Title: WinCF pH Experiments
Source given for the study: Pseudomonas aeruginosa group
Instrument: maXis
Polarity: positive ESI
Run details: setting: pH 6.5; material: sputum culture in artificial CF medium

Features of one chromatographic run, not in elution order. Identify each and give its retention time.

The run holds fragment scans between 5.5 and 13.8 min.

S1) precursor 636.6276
• 79.0560[5%]
• 137.1061[5%]
• 250.2484[7%]
• 252.2681[15%] <C17H34N+>
• 264.2681[100%] <C18H34N+>
• 265.2719[19%]
• 268.2947[10%]
• 282.2774[17%] <C18H36NO+>
• 286.3141[6%]
• 306.3742[5%]
• 368.3940[5%]
• 522.5558[7%]
• 618.6177[6%] <C41H80NO2+ (loss of H2O)>
• 622.5963[5%]
ID: Cer 18:1;O2/23:0, C41H81NO3, [M+H]+; ceramide by its class-specific fragments. Observed at 11.56 min.

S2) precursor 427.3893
• 79.0524[4%]
• 95.0866[6%]
• 122.1016[5%]
• 142.9487[4%]
• 161.0973[5%]
• 175.1571[5%]
• 180.9740[5%]
• 199.1098[5%]
• 262.9242[5%]
• 324.3258[100%] <C21H42NO+>
• 325.3284[37%]
• 326.3358[13%]
• 328.2070[6%]
• 425.1368[5%]
ID: Ion C25H51N2O3+, likely [M+H]+ of C25H50N2O3; structure open. Estimated probability 0.96. Observed at 7.51 min.
Structure candidates for C25H50N2O3 [M+H]+, most likely first: carboxymethyl-dimethyl-[3-(octadecanoylamino)propyl]azanium, CCCCCCCCCCCCCCCCCC(=O)NCCC[N+](C)(C)CC(=O)[O-], p=0.38; CC(C)CCCCCCCCCCCCCCC(=O)NCCC[N+](C)(C)CC(=O)[O-], p=0.05; not listed, p=0.57

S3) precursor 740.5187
• 119.1043[13%]
• 135.1162[12%] <C10H15+>
• 149.1366[17%]
• 164.0085[17%]
• 184.0725[100%]
• 255.2772[10%]
• 483.5466[12%]
• 510.5679[11%]
• 577.5145[17%] <C37H69O4+>
• 599.5242[12%]
• 603.5348[76%] <C39H71O4+>
• 604.5396[28%]
• 605.5467[13%] <C39H73O4+>
• 697.4648[13%] <C38H68NO8P+•>
ID: Best ion formula, uncertain: C41H75NO8P+. Estimated probability 0.58. Observed at 10.01 min.

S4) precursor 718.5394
• 109.1006[8%] <C8H13+>
• 165.1648[10%]
• 184.0728[42%]
• 239.2350[9%]
• 265.2497[7%]
• 266.2568[10%]
• 308.2924[10%] <C20H38NO+>
• 339.2870[14%] <C21H39O3+>
• 494.5700[15%]
• 577.5187[100%] <C37H69O4+>
• 578.5231[34%]
• 579.5250[18%]
• 715.6003[7%]
• 716.7937[14%]
ID: Composition C39H77NO8P+; not identified further. Class: Glycerophospholipids. Estimated probability 0.99. Observed at 11.14 min.

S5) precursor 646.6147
• 101.0679[7%]
• 121.0999[7%]
• 138.1018[7%]
• 250.2576[9%]
• 252.2679[12%] <C17H34N+>
• 262.2531[9%] <C18H32N+>
• 264.2669[100%] <C18H34N+>
• 265.2726[19%]
• 282.2801[20%] <C18H36NO+>
• 628.6040[13%] <C42H78NO2+ (loss of H2O)>
• 629.6036[9%]
• 643.5283[7%]
• 643.6161[7%]
• 644.6030[15%]
ID: ceramide; Cer 18:1;O2/24:2; C42H79NO3; [M+H]+. Double-bond positions are not determined. Observed at 12.91 min.

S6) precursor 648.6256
• 101.0676[6%]
• 143.0791[5%]
• 213.1111[5%]
• 252.2663[15%]
• 253.2723[5%]
• 264.2677[100%] <C18H34N+>
• 265.2716[27%]
• 266.2782[5%]
• 282.2784[19%] <C18H36NO+>
• 283.2845[7%]
• 349.3439[6%] <C24H45O+>
• 612.6230[7%]
• 631.6154[7%]
• 646.6283[13%]
ID: Lipid: Cer 18:1;O2/24:1 (C42H81NO3, [M+H]+). Observed at 12.52 min.

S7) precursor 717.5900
• 95.0840[6%]
• 109.0288[5%] <C6H5O2+>
• 111.1179[5%]
• 113.9463[5%]
• 184.0733[100%]
• 185.0731[13%]
• 229.1635[5%]
• 239.2347[9%]
• 247.2492[7%]
• 265.2537[6%] <C18H33O+>
• 339.2979[5%] <C20H39N2O2+>
• 577.5191[31%]
• 578.5244[21%] <C33H73NO4P+>
• 579.5327[7%]
ID: Fragments are those of a sphingomyelin. Mass fits SM 35:1;O2, C40H81N2O6P, as [M+H]+. Observed at 8.53 min.

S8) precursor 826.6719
• 184.0732[100%]
• 204.0831[14%]
• 264.2679[11%] <C18H34N+>
• 282.0077[6%]
• 628.5958[12%]
• 629.6026[7%]
• 646.6079[10%]
• 687.6199[7%]
• 689.6434[7%] <C45H85O4+>
• 809.6605[6%]
• 822.6336[16%]
• 823.5755[7%]
• 823.6442[20%]
• 824.6506[7%]
ID: ether phosphatidylcholine; PC O-40:3; C48H92NO7P; [M+H]+. Sum composition; the individual chains are not resolved. Observed at 8.75 min.

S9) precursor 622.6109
• 101.0699[14%]
• 138.0878[13%]
• 143.0807[19%]
• 159.1179[13%]
• 236.2436[12%]
• 252.2710[34%]
• 264.2676[100%] <C18H34N+>
• 265.2678[15%]
• 268.2599[17%]
• 282.2787[36%] <C18H36NO+>
• 291.2765[13%]
• 340.3613[13%]
• 508.5447[20%] <C34H70NO+>
• 619.5220[12%]
ID: Fragments are those of a ceramide. Mass fits Cer 18:1;O2/22:0, C40H79NO3, as [M+H]+. Observed at 12.46 min.

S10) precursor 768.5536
• 81.0658[15%]
• 150.0094[16%]
• 184.0726[42%]
• 194.9968[16%]
• 203.1847[21%]
• 245.2274[16%] <C18H29+>
• 327.2822[16%]
• 330.2819[26%]
• 330.3388[18%]
• 341.3052[39%] <C21H41O3+>
• 342.3083[22%]
• 627.5324[100%] <C41H71O4+>
• 628.5377[56%]
• 629.5458[27%] <C41H73O4+>
ID: Composition C43H79NO8P+; not identified further. Class: Glycerophospholipids. Estimated probability 0.99. Observed at 8.21 min.

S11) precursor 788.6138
• 112.1223[14%]
• 117.0932[11%]
• 140.0687[13%]
• 184.0735[100%]
• 281.2843[13%] <C19H37O+>
• 341.3071[13%] <C24H39N+•>
• 361.2824[10%]
• 375.2242[12%]
• 377.2600[10%]
• 381.0998[10%]
• 605.5535[10%]
• 607.9430[10%]
• 631.5867[11%]
• 672.9265[12%]
ID: Fragments are those of a phosphatidylcholine. Mass fits PC 36:1, C44H86NO8P, as [M+H]+. Observed at 6.49 min.

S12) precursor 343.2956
• 85.0989[6%]
• 95.0820[8%]
• 109.1004[7%] <C8H13+>
• 113.0102[5%]
• 113.1328[6%] <C8H17+>
• 143.0867[5%]
• 151.1168[6%]
• 165.1621[5%]
• 183.1767[12%]
• 189.0390[5%]
• 240.2329[100%] <C15H30NO+>
• 241.2329[12%]
• 242.2402[6%]
• 246.8833[5%]
ID: Composition C19H39N2O3+; not identified further. Estimated probability 1.00. Observed at 5.49 min.

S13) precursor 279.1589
• 93.0282[4%]
• 95.0829[3%]
• 105.0126[3%]
• 111.0430[2%]
• 121.0280[19%] <C7H5O2+>
• 122.0307[3%]
• 149.0227[100%] <C8H5O3+>
• 149.0542[2%]
• 150.0268[18%]
• 151.0253[4%]
• 179.1071[2%]
ID: Ion C16H23O4+, likely [M+H]+ of C16H22O4; structure open. Estimated probability 0.97. Observed at 7.44 min.
Structure candidates for C16H22O4 [M+H]+, most likely first: Dibutyl phthalate, CCCCOC(=O)c1ccccc1C(=O)OCCCC, p=0.07; Diisobutyl phthalate, CC(C)COC(=O)c1ccccc1C(=O)OCC(C)C, p=0.06; not listed, p=0.87

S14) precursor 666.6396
• 211.2065[4%]
• 252.2691[26%] <C17H34N+>
• 253.2744[10%]
• 264.2691[100%] <C18H34N+>
• 265.2724[27%]
• 266.2730[3%]
• 282.2781[18%] <C18H36NO+>
• 283.2827[7%]
• 368.3901[4%]
• 384.3878[5%]
• 618.6179[4%]
• 630.6212[8%] <C42H80NO2+ (loss of 2 H2O)>
• 631.6280[5%]
• 648.6282[8%] <C42H82NO3+ (loss of H2O)>
ID: Ion C42H84NO4+, likely [M+H]+ of C42H83NO4; structure open. Estimated probability 0.93. Observed at 10.75 min.
